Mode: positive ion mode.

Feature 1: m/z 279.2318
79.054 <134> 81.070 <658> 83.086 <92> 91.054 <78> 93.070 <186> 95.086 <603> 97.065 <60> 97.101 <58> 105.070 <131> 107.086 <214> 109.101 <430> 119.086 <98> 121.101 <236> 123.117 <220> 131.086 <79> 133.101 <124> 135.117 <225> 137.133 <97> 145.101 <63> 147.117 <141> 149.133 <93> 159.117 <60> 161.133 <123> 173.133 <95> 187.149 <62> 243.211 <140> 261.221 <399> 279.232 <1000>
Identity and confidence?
The ion is C18H31O2+. Retention time: 4.4 min.
Peak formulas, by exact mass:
- 79.054: C6H7+
- 81.070: C6H9+
- 83.086: C6H11+
- 91.054: C7H7+
- 93.070: C7H9+
- 95.086: C7H11+
- 97.065: C6H9O+
- 97.101: C7H13+
- 105.070: C8H9+
- 107.086: C8H11+
- 109.101: C8H13+
- 119.086: C9H11+
- 123.117: C9H15+
- 131.086: C10H11+
- 133.101: C10H13+
- 135.117: C10H15+
- 137.133: C10H17+
- 145.101: C11H13+
- 147.117: C11H15+
- 149.133: C11H17+
- 161.133: C12H17+
- 243.211: C18H27+ (2 H2O lost)
- 261.221: C18H29O+ (H2O lost)
- 279.232: precursor

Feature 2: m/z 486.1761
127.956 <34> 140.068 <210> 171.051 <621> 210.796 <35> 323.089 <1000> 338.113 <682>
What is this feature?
No annotation. Retention time: 4.4 min.

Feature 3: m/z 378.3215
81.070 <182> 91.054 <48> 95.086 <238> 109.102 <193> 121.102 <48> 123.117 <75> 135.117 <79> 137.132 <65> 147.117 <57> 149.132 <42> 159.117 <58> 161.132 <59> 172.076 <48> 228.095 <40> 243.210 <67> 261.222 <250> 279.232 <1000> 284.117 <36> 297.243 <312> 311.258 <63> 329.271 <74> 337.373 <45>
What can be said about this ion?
C20H44NO5+; most likely C20H40O5 as [M+NH4]+. No structure assigned. Retention time: 4.4 min.
Peak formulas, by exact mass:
- 81.070: C6H9+
- 91.054: C7H7+
- 95.086: C7H11+
- 109.102: C8H13+
- 123.117: C9H15+
- 135.117: C10H15+
- 137.132: C10H17+
- 147.117: C11H15+
- 149.132: C11H17+
- 159.117: C12H15+
- 161.132: C12H17+
- 261.222: C18H29O+
- 279.232: C18H31O2+ (C2H13NO3 lost)
- 297.243: C18H33O3+ (C2H11NO2 lost)
- 311.258: C19H35O3+ (CH9NO2 lost)
- 329.271: C19H37O4+ (CH7NO lost)

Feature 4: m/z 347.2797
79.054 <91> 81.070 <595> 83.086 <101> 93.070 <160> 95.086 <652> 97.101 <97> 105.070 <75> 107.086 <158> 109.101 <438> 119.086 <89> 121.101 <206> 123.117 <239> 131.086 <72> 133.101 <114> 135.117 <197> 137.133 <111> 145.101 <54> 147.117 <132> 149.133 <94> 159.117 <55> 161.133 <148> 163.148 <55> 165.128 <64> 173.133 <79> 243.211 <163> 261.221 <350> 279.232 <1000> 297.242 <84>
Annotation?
C19H39O5+; most likely C19H38O5 as [M+H]+. No structure assigned. Class: Fatty Acyls. Retention time: 4.4 min.
Structure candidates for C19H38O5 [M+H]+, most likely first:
- 0.04 methyl 9,10,18-trihydroxyoctadecanoate, COC(=O)CCCCCCCC(O)C(O)CCCCCCCCO
- 0.04 9,18-dihydroxy-10-methoxyoctadecanoic acid, COC(CCCCCCCCO)C(O)CCCCCCCC(=O)O
- 0.04 10,18-dihydroxy-9-methoxyoctadecanoic acid, COC(CCCCCCCC(=O)O)C(O)CCCCCCCCO
- 0.88 none of these
Peak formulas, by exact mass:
- 79.054: C6H7+
- 81.070: C6H9+
- 83.086: C6H11+
- 93.070: C7H9+
- 95.086: C7H11+
- 97.101: C7H13+
- 105.070: C8H9+
- 107.086: C8H11+
- 109.101: C8H13+
- 119.086: C9H11+
- 123.117: C9H15+
- 131.086: C10H11+
- 133.101: C10H13+
- 135.117: C10H15+
- 137.133: C10H17+
- 145.101: C11H13+
- 147.117: C11H15+
- 149.133: C11H17+
- 159.117: C12H15+
- 161.133: C12H17+
- 163.148: C12H19+
- 165.128: C11H17O+
- 173.133: C13H17+
- 243.211: C18H27+
- 261.221: C18H29O+ (CH10O4 lost)
- 279.232: C18H31O2+ (CH8O3 lost)
- 297.242: C18H33O3+ (CH6O2 lost)

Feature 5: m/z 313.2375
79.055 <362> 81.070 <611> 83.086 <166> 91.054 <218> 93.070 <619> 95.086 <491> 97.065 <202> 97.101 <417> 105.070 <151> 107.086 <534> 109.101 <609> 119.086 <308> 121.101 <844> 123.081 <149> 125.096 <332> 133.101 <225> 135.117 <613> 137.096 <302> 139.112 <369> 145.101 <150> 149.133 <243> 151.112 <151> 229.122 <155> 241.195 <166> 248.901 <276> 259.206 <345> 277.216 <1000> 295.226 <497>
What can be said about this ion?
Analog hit: FA 18:2;O3 | [M+H-H2O]+ | delta +2.0157 | +H2. That gives C18H33O4+. The scaffold is a hypothesis. Retention time: 4.4 min.
Peak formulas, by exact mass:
- 79.055: C6H7+
- 81.070: C6H9+
- 83.086: C6H11+
- 91.054: C7H7+
- 93.070: C7H9+
- 95.086: C7H11+
- 97.065: C6H9O+
- 97.101: C7H13+
- 105.070: C8H9+
- 107.086: C8H11+
- 109.101: C8H13+
- 119.086: C9H11+
- 123.081: C8H11O+
- 125.096: C8H13O+
- 133.101: C10H13+
- 135.117: C10H15+
- 137.096: C9H13O+
- 139.112: C9H15O+
- 145.101: C11H13+
- 149.133: C11H17+
- 151.112: C10H15O+
- 241.195: C18H25+ (H8O4 lost)
- 259.206: C18H27O+ (3 H2O lost)
- 277.216: C18H29O2+ (2 H2O lost)
- 295.226: C18H31O3+ (H2O lost)

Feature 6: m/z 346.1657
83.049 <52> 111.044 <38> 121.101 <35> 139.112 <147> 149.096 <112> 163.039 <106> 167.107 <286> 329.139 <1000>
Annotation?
C19H24NO5+; most likely C19H20O5 as [M+NH4]+. No structure assigned. Retention time: 4.5 min.
Structure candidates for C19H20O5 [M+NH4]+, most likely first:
- 0.26 7-[3-(5,5-dimethyl-4-oxofuran-2-yl)butoxy]chromen-2-one, CC(CCOc1ccc2ccc(=O)oc2c1)C1=CC(=O)C(C)(C)O1
- 0.74 none of these
Peak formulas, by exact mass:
- 83.049: C5H7O+
- 139.112: C9H15O+
- 149.096: C10H13O+
- 163.039: C9H7O3+
- 167.107: C10H15O2+
- 329.139: C19H21O5+ (NH3 lost)

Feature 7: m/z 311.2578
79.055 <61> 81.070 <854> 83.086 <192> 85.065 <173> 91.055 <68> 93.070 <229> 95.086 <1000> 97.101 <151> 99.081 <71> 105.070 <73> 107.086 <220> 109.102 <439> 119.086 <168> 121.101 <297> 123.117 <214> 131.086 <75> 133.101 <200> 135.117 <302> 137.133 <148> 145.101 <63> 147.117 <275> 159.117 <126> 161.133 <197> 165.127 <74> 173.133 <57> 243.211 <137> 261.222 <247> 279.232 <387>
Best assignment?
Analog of FA 20:2; mass difference +1.9793, +O -CH2. So [M+H]+ of C19H34O3. The link is tentative. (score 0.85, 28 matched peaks). Retention time: 4.4 min.
Peak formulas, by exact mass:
- 79.055: C6H7+
- 81.070: C6H9+
- 83.086: C6H11+
- 85.065: C5H9O+
- 91.055: C7H7+
- 93.070: C7H9+
- 95.086: C7H11+
- 97.101: C7H13+
- 99.081: C6H11O+
- 105.070: C8H9+
- 107.086: C8H11+
- 109.102: C8H13+
- 119.086: C9H11+
- 123.117: C9H15+
- 133.101: C10H13+
- 135.117: C10H15+
- 137.133: C10H17+
- 147.117: C11H15+
- 161.133: C12H17+
- 165.127: C11H17O+

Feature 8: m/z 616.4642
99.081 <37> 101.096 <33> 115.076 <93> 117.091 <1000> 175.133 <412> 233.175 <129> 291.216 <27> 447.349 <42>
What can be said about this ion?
PPG (10), CC(O)COC(C)COC(C)COC(C)COC(C)COC(C)COC(C)COC(C)COC(C)COC(C)CO or a close isomer (C30H62O11, [M+NH4]+). Retention time: 4.4 min.
Structure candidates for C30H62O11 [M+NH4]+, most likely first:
- 0.48 PPG (10), CC(O)COC(C)COC(C)COC(C)COC(C)COC(C)COC(C)COC(C)COC(C)COC(C)CO
- 0.10 CC(O)COC(C)COC(C)COC(C)COC(C)COCC(C)OCC(C)OCC(C)OCC(C)OCC(C)O
- 0.42 none of these
Peak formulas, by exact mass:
- 115.076: C6H11O2+
- 117.091: C6H13O2+
- 175.133: C9H19O3+
- 233.175: C12H25O4+

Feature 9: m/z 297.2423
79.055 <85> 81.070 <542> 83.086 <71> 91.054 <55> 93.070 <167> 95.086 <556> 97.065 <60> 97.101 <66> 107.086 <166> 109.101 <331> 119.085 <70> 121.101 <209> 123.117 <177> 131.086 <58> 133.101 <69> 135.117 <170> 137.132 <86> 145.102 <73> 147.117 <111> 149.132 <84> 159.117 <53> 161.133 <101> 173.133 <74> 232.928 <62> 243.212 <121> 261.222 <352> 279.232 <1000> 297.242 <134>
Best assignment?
The ion is C18H33O3+. May be an in-source fragment of scan 3. Retention time: 4.4 min.
Peak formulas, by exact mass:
- 79.055: C6H7+
- 81.070: C6H9+
- 83.086: C6H11+
- 91.054: C7H7+
- 93.070: C7H9+
- 95.086: C7H11+
- 97.065: C6H9O+
- 97.101: C7H13+
- 107.086: C8H11+
- 109.101: C8H13+
- 119.085: C9H11+
- 123.117: C9H15+
- 131.086: C10H11+
- 133.101: C10H13+
- 135.117: C10H15+
- 137.132: C10H17+
- 145.102: C11H13+
- 147.117: C11H15+
- 149.132: C11H17+
- 159.117: C12H15+
- 161.133: C12H17+
- 243.212: C18H27+ (3 H2O lost)
- 261.222: C18H29O+ (2 H2O lost)
- 279.232: C18H31O2+ (H2O lost)
- 297.242: precursor

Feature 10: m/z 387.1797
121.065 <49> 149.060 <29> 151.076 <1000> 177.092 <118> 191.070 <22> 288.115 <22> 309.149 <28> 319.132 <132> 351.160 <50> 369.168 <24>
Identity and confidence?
The ion is C22H27O6+. Retention time: 4.3 min.
Peak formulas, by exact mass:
- 121.065: C8H9O+
- 151.076: C9H11O2+
- 177.092: C11H13O2+
- 319.132: C21H19O3+ (CH8O3 lost)
- 351.160: C22H23O4+ (2 H2O lost)

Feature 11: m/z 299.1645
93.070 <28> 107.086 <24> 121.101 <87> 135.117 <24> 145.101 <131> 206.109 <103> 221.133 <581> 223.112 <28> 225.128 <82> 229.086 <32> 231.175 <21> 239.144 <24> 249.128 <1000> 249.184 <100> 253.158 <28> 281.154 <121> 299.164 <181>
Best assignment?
The ion is C19H23O3+. Retention time: 4.5 min.
Peak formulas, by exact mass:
- 145.101: C11H13+
- 206.109: C16H14+•
- 221.133: C17H17+ (C2H6O3 lost)
- 225.128: C16H17O+ (C3H6O2 lost)
- 249.128: C18H17O+ (CH6O2 lost)
- 281.154: C19H21O2+ (H2O lost)
- 299.164: precursor

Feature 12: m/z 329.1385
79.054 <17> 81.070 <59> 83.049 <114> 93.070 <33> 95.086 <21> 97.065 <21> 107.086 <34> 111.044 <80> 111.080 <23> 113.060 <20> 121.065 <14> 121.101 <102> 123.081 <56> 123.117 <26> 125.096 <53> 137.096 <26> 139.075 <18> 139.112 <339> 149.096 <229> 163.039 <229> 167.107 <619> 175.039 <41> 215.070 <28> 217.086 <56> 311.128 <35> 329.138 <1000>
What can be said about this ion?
The ion is C19H21O5+. Retention time: 4.5 min.
Peak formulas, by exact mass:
- 81.070: C6H9+
- 83.049: C5H7O+
- 93.070: C7H9+
- 107.086: C8H11+
- 111.044: C6H7O2+
- 123.081: C8H11O+
- 123.117: C9H15+
- 125.096: C8H13O+
- 137.096: C9H13O+
- 139.112: C9H15O+
- 149.096: C10H13O+
- 163.039: C9H7O3+
- 167.107: C10H15O2+
- 175.039: C10H7O3+
- 215.070: C13H11O3+
- 217.086: C13H13O3+
- 311.128: C19H19O4+ (H2O lost)
- 329.138: precursor

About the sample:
Listed for the study as a whole: Pseudomonas, Bacillus, Melon
Instrument: Q Exactive
Material: soil
Treatment: Pseudomonas 1606 and 3610 together
Data set: bacterized plants
Keywords: Bacterized plants
Accession: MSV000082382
